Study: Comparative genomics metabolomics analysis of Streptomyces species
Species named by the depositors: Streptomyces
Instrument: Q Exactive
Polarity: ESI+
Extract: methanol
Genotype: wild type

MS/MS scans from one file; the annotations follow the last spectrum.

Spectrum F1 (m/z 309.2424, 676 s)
71.0862[0.10] C5H11+,79.0549[0.20] C6H7+,81.0705[0.48] C6H9+,83.0497[0.19] C5H7O+,83.0862[0.13] C6H11+,86.0969[0.12],91.0547[0.19] C7H7+,93.0704[0.22] C7H9+,95.0496[0.21] C6H7O+,95.0860[0.30] C7H11+,97.1017[0.13] C7H13+,99.0809[0.09] C6H11O+,105.0703[0.53] C8H9+,106.0735[0.10],107.0497[0.08] C7H7O+,107.0859[0.30] C8H11+,109.1015[0.47] C8H13+,111.0444[0.42] C6H7O2+,119.0856[0.11] C9H11+,121.1014[0.14] C9H13+,123.1170[0.17] C9H15+,125.0963[0.28] C8H13O+,127.1119[0.16] C8H15O+,129.0546[0.17] C6H9O3+,131.0856[0.09] C10H11+,133.1012[0.30] C10H13+,135.0804[0.10] C9H11O+,135.1170[0.11] C10H15+,141.0910[1.00] C8H13O2+,151.1118[0.23] C10H15O+,163.1117[0.09] C11H15O+,193.1587[0.10] C13H21O+,221.1533[0.20] C14H21O2+,265.1742[0.18],275.2008[0.18] C18H27O2+,293.2108[0.54] C18H29O3+
Spectrum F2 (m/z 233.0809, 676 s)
79.0549[0.24] C6H7+,81.0341[0.12] C5H5O+,81.0705[0.27] C6H9+,91.0547[0.31] C7H7+,93.0704[0.28] C7H9+,95.0497[0.61] C6H7O+,95.0860[0.32],105.0703[1.00] C8H9+,106.0735[0.19],107.0859[0.28],109.0287[0.12] C6H5O2+,109.1016[0.17],119.0858[0.42] C9H11+,121.1014[0.24],123.0444[0.12] C7H7O2+,133.0650[0.28] C9H9O+,133.1013[0.24] C10H13+,135.0441[0.37] C8H7O2+,137.0603[0.13] C8H9O2+,147.0805[0.15] C10H11O+,147.1170[0.15],161.0598[0.25] C10H9O2+,161.1326[0.47],175.0751[0.27] C11H11O2+,175.1482[0.25],179.0704[0.18] C10H11O3+,189.0552[0.14] C11H9O3+,189.1637[0.22],191.0339[0.67] C10H7O4+,191.0698[0.19] C11H11O3+,193.0497[0.41] C10H9O4+,203.0705[0.12] C12H11O3+,203.1431[0.15],206.0573[0.12] C11H10O4+•,207.0653[0.44] C11H11O4+,217.1588[0.12]
Spectrum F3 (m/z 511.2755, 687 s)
70.0659[1.00] C4H8N+,95.0498[0.02],105.0703[0.04] C8H9+,160.0757[0.06] C10H10NO+,182.0814[0.04],191.1180[0.02],212.2008[0.03],219.1129[0.03],229.1547[0.10] C11H21N2O3+,283.1289[0.11] C13H19N2O5+,326.2076[0.06] C16H28N3O4+,366.1575[0.13] C21H22N2O4+•
Spectrum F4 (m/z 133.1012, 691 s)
79.0549[0.02],91.0547[0.32] C7H7+,105.0703[1.00] C8H9+,131.0857[0.05],133.1013[0.72] C10H13+ precursor
Spectrum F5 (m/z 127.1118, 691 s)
71.0498[0.03],79.0548[0.05] C6H7+,81.0341[0.04],81.0705[0.39] C6H9+,83.0861[0.27] C6H11+,85.0515[0.05],85.0654[0.26] C5H9O+,107.0860[0.04],109.0288[0.10],109.1016[1.00] C8H13+,127.1119[0.04] C8H15O+ precursor
Spectrum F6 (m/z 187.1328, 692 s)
71.0498[0.05] C4H7O+,79.0548[0.04] C6H7+,81.0705[0.15] C6H9+,83.0497[0.03] C5H7O+,83.0861[0.04] C6H11+,85.0654[0.03] C5H9O+,91.0547[0.06] C7H7+,93.0704[0.04] C7H9+,105.0703[0.10] C8H9+,107.0859[0.12] C8H11+,109.0652[0.03] C7H9O+,109.1015[1.00] C8H13+,123.1170[0.03] C9H15+,127.1119[0.27] C8H15O+,133.1013[0.14] C10H13+,151.1117[0.05] C10H15O+
Spectrum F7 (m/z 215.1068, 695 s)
79.0549[0.68] C6H7+,81.0341[0.33] C5H5O+,81.0705[0.40] C6H9+,85.0653[0.61] C5H9O+,91.0548[0.39] C7H7+,93.0704[0.45] C7H9+,95.0497[0.21] C6H7O+,95.0860[0.14] C7H11+,97.0289[0.25] C5H5O2+,97.1016[0.16],99.0809[0.17] C6H11O+,105.0703[0.58] C8H9+,107.0859[1.00] C8H11+,117.0700[0.15] C9H9+,119.0858[0.32] C9H11+,121.1014[0.69],125.0964[0.28],127.0756[0.29] C7H11O2+,129.0700[0.35] C10H9+,131.0494[0.16] C9H7O+,131.0858[0.54] C10H11+,133.0649[0.23] C9H9O+,133.1013[0.17] C10H13+,139.1118[0.15],143.0854[0.20] C11H11+,147.0805[0.34] C10H11O+,149.0964[0.38] C10H13O+,157.0413[0.15],157.1012[0.23] C12H13+,159.1171[0.19] C12H15+,171.1164[0.20] C13H15+,174.0676[0.21] C11H10O2+•,175.0754[0.95] C11H11O2+,175.1111[0.21],189.0905[0.16],199.1118[0.21]
Spectrum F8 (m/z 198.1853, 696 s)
71.0862[0.08] C5H11+,72.0814[0.03] C4H10N+,79.0548[0.01],81.0705[0.02] C6H9+,83.0861[0.14] C6H11+,85.1018[0.02] C6H13+,86.0606[0.48] C4H8NO+,86.0969[0.02],91.0547[0.04] C7H7+,93.0703[0.05] C7H9+,95.0860[0.03] C7H11+,96.0813[0.04] C6H10N+,97.0653[0.02] C6H9O+,97.1017[0.08] C7H13+,100.0762[0.04] C5H10NO+,107.0859[0.04] C8H11+,109.0893[0.01],109.1015[0.02] C8H13+,110.0969[0.10] C7H12N+,111.0808[0.06] C7H11O+,111.1172[0.03] C8H15+,112.0761[0.02] C6H10NO+,113.0837[0.03],114.0916[0.08] C6H12NO+,115.9645[0.02],121.1014[0.04] C9H13+,123.1169[0.02],125.0965[0.02],125.1328[0.01],128.1071[0.04] C7H14NO+,142.1591[0.02],156.1748[0.02],163.1482[0.03] C12H19+,180.1746[0.04] C12H22N+,181.1591[0.01],198.1854[1.00] C12H24NO+ precursor
Spectrum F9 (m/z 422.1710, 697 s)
105.0703[0.03],122.0602[0.03],170.0601[0.17] C11H8NO+,205.0758[0.02],206.0837[0.14] C14H10N2+•,207.0916[0.03],235.0867[0.05] C15H11N2O+,263.0815[1.00] C16H11N2O2+,281.0919[0.31] C16H13N2O3+,309.0869[0.46] C17H13N2O4+,376.1654[0.13] C22H22N3O3+,404.1607[0.03],422.1708[0.38] C23H24N3O5+ precursor
Spectrum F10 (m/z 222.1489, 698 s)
82.0658[0.02] C5H8N+,94.0657[0.01] C6H8N+,108.0448[0.01] C6H6NO+,110.0605[0.02] C6H8NO+,120.0811[0.09] C8H10N+,122.0602[0.01] C7H8NO+,124.0759[0.01] C7H10NO+,133.0522[0.01],134.0602[0.01] C8H8NO+,134.0965[0.01] C9H12N+,136.0758[0.06] C8H10NO+,137.0837[0.01],138.0551[0.04] C7H8NO2+,146.0600[0.01],147.0682[0.01],148.0756[0.02] C9H10NO+,148.1120[0.02] C10H14N+,150.0913[0.01] C9H12NO+,151.0993[0.02] C9H13NO+•,152.0706[0.01] C8H10NO2+,160.0759[0.01] C10H10NO+,161.0836[0.06] C10H11NO+•,162.0914[0.15] C10H12NO+,166.0863[0.10] C9H12NO2+,174.0915[0.02] C11H12NO+,175.0993[0.02] C11H13NO+•,176.1070[0.01] C11H14NO+,179.0943[0.03] C10H13NO2+•,180.1018[0.01] C10H14NO2+,188.1074[0.01] C12H14NO+,189.1150[0.04] C12H15NO+•,194.0971[0.01],194.1176[0.02] C11H16NO2+,202.1227[0.01],204.1384[0.17] C13H18NO+,222.1489[1.00] C13H20NO2+ precursor
Spectrum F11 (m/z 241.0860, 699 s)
70.0658[0.07],71.0499[0.09] C4H7O+,71.0863[0.11],79.0549[0.12] C6H7+,81.0341[0.82] C5H5O+,81.0705[0.22],83.0497[0.06] C5H7O+,83.0862[0.11],91.0548[0.14] C7H7+,93.0704[0.18] C7H9+,95.0497[0.13] C6H7O+,95.0861[0.21],97.0654[0.07],97.1017[0.11],103.0547[0.07] C8H7+,105.0704[0.09] C8H9+,107.0495[0.07] C7H7O+,107.0859[0.16],109.1016[0.12],119.0493[0.07] C8H7O+,121.1015[0.17],125.0963[0.08],131.0493[0.18] C9H7O+,131.0857[0.08],132.0572[0.07],135.1169[0.07],139.1120[0.08],160.0520[0.33] C10H8O2+•,163.1482[0.08],165.0734[0.11],175.0392[0.12] C10H7O3+,181.1590[0.08],199.0751[0.08] C13H11O2+,213.0919[0.14] C14H13O2+,223.0164[0.07],241.0862[1.00] C15H13O3+ precursor
Spectrum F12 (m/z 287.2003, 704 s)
72.0815[0.25],79.0549[0.21] C6H7+,81.0705[0.65] C6H9+,85.0654[0.10] C5H9O+,91.0548[0.30] C7H7+,93.0704[0.42] C7H9+,95.0496[0.13] C6H7O+,95.0860[0.46] C7H11+,105.0704[1.00] C8H9+,107.0859[0.38] C8H11+,109.0649[0.13] C7H9O+,109.1016[0.35] C8H13+,117.0703[0.14] C9H9+,119.0859[0.41] C9H11+,121.0651[0.53] C8H9O+,121.1014[0.31] C9H13+,123.0808[0.10] C8H11O+,123.1169[0.20] C9H15+,131.0859[0.28] C10H11+,133.1014[0.45] C10H13+,135.1171[0.17] C10H15+,143.0857[0.13] C11H11+,145.1012[0.28] C11H13+,147.0806[0.11] C10H11O+,147.1170[0.33] C11H15+,151.1116[0.12] C10H15O+,159.0807[0.10] C11H11O+,159.1169[0.24] C12H15+,161.0961[0.16] C11H13O+,161.1325[0.18] C12H17+,173.1319[0.16],201.1028[0.15],243.1742[0.12] C17H23O+,257.1899[0.16] C18H25O+,271.1704[0.16] C18H23O2+,271.2054[0.15]
Spectrum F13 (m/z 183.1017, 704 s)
71.0134[0.03],71.0498[0.04] C4H7O+,73.0654[0.25] C4H9O+,79.0548[0.09] C6H7+,81.0341[0.04],81.0705[0.55] C6H9+,83.0497[0.57] C5H7O+,85.0289[0.03],85.0654[0.12] C5H9O+,91.0547[0.10] C7H7+,93.0704[0.09] C7H9+,95.0496[0.08] C6H7O+,95.0860[0.11] C7H11+,97.0289[0.02],97.0653[0.03],101.0601[0.29] C5H9O2+,105.0339[0.05] C7H5O+,105.0703[0.17] C8H9+,107.0859[0.20] C8H11+,109.0652[0.07] C7H9O+,109.1015[0.68] C8H13+,111.0444[1.00] C6H7O2+,112.0522[0.43],113.0600[0.03],113.9639[0.05],118.9676[0.04],123.0806[0.07] C8H11O+,123.1170[0.25],125.0598[0.02],129.0547[0.30] C6H9O3+,131.9743[0.03],133.1013[0.25],141.0910[0.10] C8H13O2+,151.1117[0.16],183.1017[0.49] C10H15O3+ precursor
Spectrum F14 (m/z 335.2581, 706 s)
79.0548[0.14] C6H7+,81.0342[0.06] C5H5O+,81.0705[1.00] C6H9+,83.0861[0.06] C6H11+,91.0548[0.08] C7H7+,93.0704[0.16] C7H9+,95.0496[0.08] C6H7O+,95.0860[0.98] C7H11+,98.9846[0.29],105.0703[0.21] C8H9+,106.0657[0.11],107.0859[0.16] C8H11+,108.0448[0.13],109.1016[0.59] C8H13+,119.0858[0.07] C9H11+,121.1015[0.15] C9H13+,123.1171[0.37] C9H15+,131.0857[0.09] C10H11+,133.1013[0.07] C10H13+,134.0602[0.13],135.1169[0.09] C10H15+,137.1326[0.17] C10H17+,147.1167[0.06] C11H15+,148.1121[0.72],149.1324[0.06] C11H17+,154.1591[0.28],155.1066[0.14] C9H15O2+,173.0210[0.06],176.1071[0.85],204.1020[0.24],205.1352[0.07],261.0374[0.06],261.1966[0.23],289.1910[0.97],317.2466[0.06],335.2581[0.45] C21H35O3+ precursor
Spectrum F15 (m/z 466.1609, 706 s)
95.0496[0.02],105.0703[0.04] C8H9+,205.0749[0.03],206.0837[0.07],217.0761[0.15] C15H9N2+,218.0838[0.05],219.0918[0.18] C15H11N2+,220.0993[0.02],232.0631[0.07],234.0788[0.38] C15H10N2O+•,235.0858[0.04],245.0711[0.17] C16H9N2O+,246.0791[0.02],247.0867[0.16] C16H11N2O+,249.1023[0.35] C16H13N2O+,262.0738[0.45] C16H10N2O2+•,277.0972[0.60] C17H13N2O2+,291.0769[0.02],295.1078[1.00] C17H15N2O3+,323.1027[0.78] C18H15N2O4+,350.2385[0.02],420.1559[0.07] C23H22N3O5+,434.1349[0.44] C23H20N3O6+,466.1613[0.56] C24H24N3O7+ precursor
Spectrum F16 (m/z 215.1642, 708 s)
71.0135[0.03],71.0499[0.06] C4H7O+,79.0549[0.09] C6H7+,81.0705[0.38] C6H9+,83.0498[0.16] C5H7O+,83.0862[0.04],85.0653[0.03],91.0547[0.13] C7H7+,93.0704[0.10] C7H9+,95.0496[0.05] C6H7O+,95.0861[0.03],99.0809[0.03],105.0703[0.56] C8H9+,107.0859[0.18] C8H11+,109.0651[0.05] C7H9O+,109.1015[1.00] C8H13+,111.0443[0.02],113.0599[0.02],117.0550[0.03],123.1170[0.18] C9H15+,127.1119[0.25] C8H15O+,133.1013[0.39] C10H13+,151.1118[0.27] C10H15O+,187.0756[0.03],197.1535[0.02]
Spectrum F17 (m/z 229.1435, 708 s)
71.0135[0.02],99.0081[1.00] C4H3O3+,105.0339[0.06] C7H5O+,117.0185[0.23] C4H5O4+,151.0390[0.13]
Spectrum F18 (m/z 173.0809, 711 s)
71.0135[0.03],91.0548[0.05] C7H7+,95.0860[0.02],99.0081[1.00] C4H3O3+,101.0238[0.02],105.0702[0.02],115.0545[0.10],117.0185[0.12] C4H5O4+,117.0701[0.10],131.0857[0.06],145.0650[0.04],145.1012[0.03],149.9404[0.03]

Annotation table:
F1 (309.2424): The ion is best explained as C19H33O3+.
F2 (233.0809): Ion formula C13H13O4+; adduct and structure open.
Ranked candidates for C13H14O5 [M+H-H2O]+: Citrinin, CC1=C2C(=COC(C)C2C)C(=O)C(C(=O)O)=C1O: 0.14 | none of these: 0.86
F3 (511.2755): Likely formula C24H38N4O8 ([M+H]+, ion C24H39N4O8+).
F4 (133.1012): Ion formula C10H13+; adduct and structure open.
F5 (127.1118): Ion formula C8H15O+; adduct and structure open. Class: Organooxygen compounds. Possibly an in-source product of F6.
F6 (187.1328): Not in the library, but it fragments like 3-hydroxy-8-undecenoic acid (CCC=CCCCCC(O)CC(=O)O) offset by -14.0157 = -CH2. Likely C10H18O3, observed as [M+H]+. Suggests one CH2 fewer (demethylated form or lower homolog). The link is tentative.
F7 (215.1068): Tentative composition C14H15O2+.
F8 (198.1853): Likely formula C12H23NO ([M+H]+, ion C12H24NO+).
F9 (422.1710): Likely formula C23H23N3O5 ([M+H]+, ion C23H24N3O5+).
F10 (222.1489): Ion formula C13H20NO2+; adduct and structure open.
F11 (241.0860): Ion formula C15H13O3+; adduct and structure open.
F12 (287.2003): Ion formula C19H27O2+; adduct and structure open.
F13 (183.1017): Ion formula C10H15O3+; adduct and structure open.
F14 (335.2581): Ion formula C21H35O3+; adduct and structure open.
F15 (466.1609): Ion C24H24N3O7+; neutral C24H23N3O7, RDBE 15; structure open.
F16 (215.1642): Ion formula C12H23O3+; adduct and structure open.
F17 (229.1435): Likely formula C12H20O4 ([M+H]+, ion C12H21O4+).
Ranked candidates for C12H20O4 [M+H]+: bis(2-methylpropyl) (E)-but-2-enedioate, CC(C)COC(=O)C=CC(=O)OCC(C)C: 0.30 | Dibutyl maleate, CCCCOC(=O)C=CC(=O)OCCCC: 0.29 | bis(2-methylpropyl) 2-methylidenepropanedioate, C=C(C(=O)OCC(C)C)C(=O)OCC(C)C: 0.05 | none of these: 0.36
F18 (173.0809): Likely formula C8H12O4 ([M+H]+, ion C8H13O4+).
Ranked candidates for C8H12O4 [M+H]+: butyl maleate, CCCCOC(=O)C=CC(=O)O: 0.28 | Diethyl maleate, CCOC(=O)C=CC(=O)OCC: 0.13 | none of these: 0.59
